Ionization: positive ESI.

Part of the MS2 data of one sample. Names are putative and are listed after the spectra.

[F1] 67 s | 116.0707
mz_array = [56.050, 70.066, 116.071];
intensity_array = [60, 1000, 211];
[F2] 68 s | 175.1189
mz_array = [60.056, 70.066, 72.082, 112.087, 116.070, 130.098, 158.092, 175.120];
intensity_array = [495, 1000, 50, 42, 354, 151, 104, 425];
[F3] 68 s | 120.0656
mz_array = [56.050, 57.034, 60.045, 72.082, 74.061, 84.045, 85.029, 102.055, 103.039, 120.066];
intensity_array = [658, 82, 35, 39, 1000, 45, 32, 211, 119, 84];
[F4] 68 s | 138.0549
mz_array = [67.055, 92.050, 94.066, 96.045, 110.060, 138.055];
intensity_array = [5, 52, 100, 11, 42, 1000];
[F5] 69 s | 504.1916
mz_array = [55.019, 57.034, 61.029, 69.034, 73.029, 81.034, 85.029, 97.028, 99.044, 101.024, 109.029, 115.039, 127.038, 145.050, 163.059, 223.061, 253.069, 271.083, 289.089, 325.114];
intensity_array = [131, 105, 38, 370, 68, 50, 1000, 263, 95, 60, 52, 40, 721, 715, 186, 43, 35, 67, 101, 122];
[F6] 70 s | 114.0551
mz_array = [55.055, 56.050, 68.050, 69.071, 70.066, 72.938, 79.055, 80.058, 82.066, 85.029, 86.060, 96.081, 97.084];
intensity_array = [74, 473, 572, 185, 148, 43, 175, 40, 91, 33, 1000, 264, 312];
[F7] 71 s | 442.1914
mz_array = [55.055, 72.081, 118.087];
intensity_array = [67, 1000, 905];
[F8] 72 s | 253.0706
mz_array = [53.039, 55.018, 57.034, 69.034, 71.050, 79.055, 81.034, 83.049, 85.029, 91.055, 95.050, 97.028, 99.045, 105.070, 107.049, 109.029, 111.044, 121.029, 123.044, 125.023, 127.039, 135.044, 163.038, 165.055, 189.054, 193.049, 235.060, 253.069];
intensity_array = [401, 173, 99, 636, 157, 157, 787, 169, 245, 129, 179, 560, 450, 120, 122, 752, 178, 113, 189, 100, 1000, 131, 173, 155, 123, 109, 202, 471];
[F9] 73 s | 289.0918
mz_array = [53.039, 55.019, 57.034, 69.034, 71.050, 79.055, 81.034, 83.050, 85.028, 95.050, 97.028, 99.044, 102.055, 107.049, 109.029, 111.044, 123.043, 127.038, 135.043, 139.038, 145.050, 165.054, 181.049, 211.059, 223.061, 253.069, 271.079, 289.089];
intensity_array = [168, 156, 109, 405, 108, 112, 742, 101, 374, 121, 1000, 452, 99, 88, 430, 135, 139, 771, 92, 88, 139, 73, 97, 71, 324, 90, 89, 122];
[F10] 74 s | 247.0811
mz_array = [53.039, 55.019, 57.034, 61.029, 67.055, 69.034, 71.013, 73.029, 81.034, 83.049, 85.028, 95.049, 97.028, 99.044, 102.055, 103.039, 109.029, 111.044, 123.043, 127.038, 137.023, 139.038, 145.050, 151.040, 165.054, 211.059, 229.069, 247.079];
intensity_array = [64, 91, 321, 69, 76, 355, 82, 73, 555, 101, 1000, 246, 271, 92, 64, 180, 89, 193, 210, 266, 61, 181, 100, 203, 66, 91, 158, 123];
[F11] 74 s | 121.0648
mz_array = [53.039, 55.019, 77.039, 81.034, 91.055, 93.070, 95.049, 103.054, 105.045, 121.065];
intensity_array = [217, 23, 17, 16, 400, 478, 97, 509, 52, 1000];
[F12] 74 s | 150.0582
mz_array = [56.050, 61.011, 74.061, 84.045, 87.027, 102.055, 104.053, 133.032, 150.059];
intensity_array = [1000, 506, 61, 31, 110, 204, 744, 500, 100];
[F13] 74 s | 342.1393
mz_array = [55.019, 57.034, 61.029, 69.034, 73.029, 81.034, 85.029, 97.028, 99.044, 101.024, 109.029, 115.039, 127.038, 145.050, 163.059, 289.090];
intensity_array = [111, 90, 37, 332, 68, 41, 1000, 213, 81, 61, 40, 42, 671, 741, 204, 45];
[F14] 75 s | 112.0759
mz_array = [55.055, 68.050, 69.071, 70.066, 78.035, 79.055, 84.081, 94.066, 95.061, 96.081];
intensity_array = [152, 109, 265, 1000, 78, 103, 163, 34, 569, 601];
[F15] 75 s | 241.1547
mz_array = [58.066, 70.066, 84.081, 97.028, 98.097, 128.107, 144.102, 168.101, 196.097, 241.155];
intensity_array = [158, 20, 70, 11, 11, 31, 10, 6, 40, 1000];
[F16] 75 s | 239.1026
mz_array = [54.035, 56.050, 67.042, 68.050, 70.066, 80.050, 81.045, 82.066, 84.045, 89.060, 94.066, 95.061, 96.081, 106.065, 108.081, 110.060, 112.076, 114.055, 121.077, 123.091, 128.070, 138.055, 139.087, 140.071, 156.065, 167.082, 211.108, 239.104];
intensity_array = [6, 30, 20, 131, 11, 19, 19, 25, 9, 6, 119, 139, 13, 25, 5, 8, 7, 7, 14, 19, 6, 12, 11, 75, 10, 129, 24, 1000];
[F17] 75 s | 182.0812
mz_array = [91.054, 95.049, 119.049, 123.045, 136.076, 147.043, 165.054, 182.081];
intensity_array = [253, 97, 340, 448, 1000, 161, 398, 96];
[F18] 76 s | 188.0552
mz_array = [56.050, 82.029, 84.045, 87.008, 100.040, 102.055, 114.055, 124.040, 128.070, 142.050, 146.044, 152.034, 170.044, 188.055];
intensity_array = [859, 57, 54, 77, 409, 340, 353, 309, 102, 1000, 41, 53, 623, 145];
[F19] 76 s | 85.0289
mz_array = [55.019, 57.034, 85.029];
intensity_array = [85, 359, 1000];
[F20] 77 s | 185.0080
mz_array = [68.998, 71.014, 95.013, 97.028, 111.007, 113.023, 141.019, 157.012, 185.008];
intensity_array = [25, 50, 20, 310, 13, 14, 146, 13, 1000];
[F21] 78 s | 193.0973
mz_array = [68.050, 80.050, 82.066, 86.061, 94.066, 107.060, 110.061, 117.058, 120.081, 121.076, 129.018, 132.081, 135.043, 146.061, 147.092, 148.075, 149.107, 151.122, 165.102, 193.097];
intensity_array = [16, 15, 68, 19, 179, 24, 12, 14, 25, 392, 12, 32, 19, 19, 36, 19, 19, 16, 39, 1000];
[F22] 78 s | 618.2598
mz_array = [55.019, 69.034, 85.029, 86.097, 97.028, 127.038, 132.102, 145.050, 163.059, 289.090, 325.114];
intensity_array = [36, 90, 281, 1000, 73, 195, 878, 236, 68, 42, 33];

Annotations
F1 (116.0707): Fragment formulas: 70.066 C4H8N+, 56.050 C3H6N+. The ion is C5H10NO2+. May be an in-source fragment. Confidence 1.00.
F2 (175.1189): C6H14N4O2, seen as [M+H]+. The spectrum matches Arginine, OC(=O)C(N)CCCNC(=N)N (MSI level 2).
F3 (120.0656): C4H10NO3+; most likely C4H9NO3 as [M+H]+. No structure assigned. Class: Carboxylic acids and derivatives.
Candidates for C4H9NO3 [M+H]+, with the chance of each: threonine, CC(O)C(N)C(=O)O, p=16%; not listed, p=84%
F4 (138.0549): Peaks explained: 110.060 C6H8NO+, 96.045 C5H6NO+, 94.066 C6H8N+, 92.050 C6H6N+. The ion is C7H8NO2+. Class: Pyridines and derivatives. Confidence 1.00.
F5 (504.1916): C18H34NO15+; most likely C18H30O15 as [M+NH4]+. No structure assigned. Class: Organooxygen compounds.
F6 (114.0551): Main product ions: 86.060 C4H8NO+, 70.066 C4H8N+, 68.050 C4H6N+, 56.050 C3H6N+. The ion is C5H8NO2+. Confidence 1.00.
F7 (442.1914): The ion is C17H32NO12+.
F8 (253.0706): Best ion formula, uncertain: C12H13O6+.
F9 (289.0918): Fragment formulas: 127.038 C6H7O3+, 99.044 C5H7O2+, 97.028 C5H5O2+, 81.034 C5H5O+. The ion is C12H17O8+. Confidence 1.00.
F10 (247.0811): Main product ions: 85.028 C4H5O2+, 81.034 C5H5O+. The ion is C10H15O7+. Confidence 0.97.
F11 (121.0648): The ion is C8H9O+.
F12 (150.0582): Neutral formula C5H11NO2S ([M+H]+); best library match Methionine, SMILES CSCCC(N)C(=O)O.
F13 (342.1393): Peaks explained: 145.050 C6H9O4+, 127.038 C6H7O3+, 97.028 C5H5O2+, 85.029 C4H5O2+, 69.034 C4H5O+, 55.019 C3H3O+. C12H24NO10+; most likely C12H20O10 as [M+NH4]+. No structure assigned. Confidence 0.98.
Candidates for C12H20O10 [M+NH4]+, with the chance of each: bis-fructose 2',1:2,1'-dianhydride, OCC1OC2(COC3(CO2)OC(CO)C(O)C3O)C(O)C1O, p=11%; OCC1OC(O)C(O)C(O)C1OC1OC2COC(C2O)C1O, p=10%; OCC1OC2OCC3(OCC(O)C(O)C3O)OC2C(O)C1O, p=10%; OCC1OC2OC3C(OC(CO)C(O)C3O)OC2C(O)C1O, p=10%; OCC1OC2OCC3(OC(CO)C(O)C3O)OC2C(O)C1O, p=9%; not listed, p=50%
F14 (112.0759): Peaks explained: 84.081 C5H10N+, 78.035 C5H4N+, 70.066 C4H8N+, 69.071 C5H9+, 68.050 C4H6N+, 55.055 C4H7+. The ion is C6H10NO+. Confidence 0.94.
Candidates for C6H9NO [M+H]+, with the chance of each: Cc1nc(C)c(C)o1, p=15%; N-Acetyl-2,3-dihydro-1H-pyrrole, CC(=O)N1C=CCC1, p=4%; not listed, p=81%
F15 (241.1547): Fragment formulas: 196.097 C10H14NO3+, 128.107 C7H14NO+, 84.081 C5H10N+, 58.066 C3H8N+. The ion is C12H21N2O3+. Class: Carboxylic acids and derivatives. Confidence 1.00.
Candidates, with the chance of each: N,N-dimethyl-prolyl-proline, C[N+]1(C)CCCC1C(=O)N1CCCC1C(=O)O as [M]+, p=30%; CN(C)CCC=CC(=O)N1CCCC1C(=O)O as [M+H]+ (in silico), p=3%; not listed, p=67%
F16 (239.1026): Fragment formulas: 167.082 C8H11N2O2+, 95.061 C5H7N2+, 68.050 C4H6N+. The ion is C11H15N2O4+. Confidence 0.96.
F17 (182.0812): The ion is C9H12NO3+.
F18 (188.0552): The ion is C7H10NO5+. Confidence 1.00.
F19 (85.0289): The ion is C4H5O2+.
F20 (185.0080): The ion is C7H5O6+.
F21 (193.0973): Fragments: 165.102 C9H13N2O+, 121.076 C7H9N2+, 94.066 C6H8N+, 82.066 C5H8N+. The ion is C10H13N2O2+. Confidence 0.97.
F22 (618.2598): The ion is C24H44NO17+. Class: Organooxygen compounds.
